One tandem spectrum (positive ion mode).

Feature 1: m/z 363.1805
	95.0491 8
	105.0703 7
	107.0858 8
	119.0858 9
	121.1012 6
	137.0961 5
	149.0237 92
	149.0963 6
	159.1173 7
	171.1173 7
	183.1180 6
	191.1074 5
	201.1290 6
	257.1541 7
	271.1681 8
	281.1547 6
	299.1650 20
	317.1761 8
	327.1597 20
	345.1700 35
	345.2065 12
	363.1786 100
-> Likely formula C20H26O6 ([M+H]+, ion C20H27O6+). Estimated probability 0.90. Eluted at 7.5 min.
Annotated peaks: 95.0491 = C6H7O+; 105.0703 = C8H9+; 107.0858 = C8H11+; 119.0858 = C9H11+; 121.1012 = C9H13+; 137.0961 = C9H13O+; 149.0237 = C8H5O3+; 149.0963 = C10H13O+; 159.1173 = C12H15+; 171.1173 = C13H15+; 183.1180 = C14H15+; 191.1074 = C12H15O2+; 257.1541 = C17H21O2+; 281.1547 = C19H21O2+ (CH6O4 lost); 299.1650 = C19H23O3+ (CH2O2 + H2O lost); 317.1761 = C19H25O4+ (CH2O2 lost); 327.1597 = C20H23O4+ (2 H2O lost); 345.1700 = C20H25O5+ (H2O lost); 363.1786 = C20H27O6+ precursor

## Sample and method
Source given for the study: environmental samples
MS platform: Q-Exactive
Preparation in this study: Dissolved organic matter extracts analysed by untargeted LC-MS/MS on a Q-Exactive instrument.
This injection: method: Q-Exactive LC-MS/MS; material: seawater dissolved organic matter extract
Data set: DOM Scripps Pier - 02162016
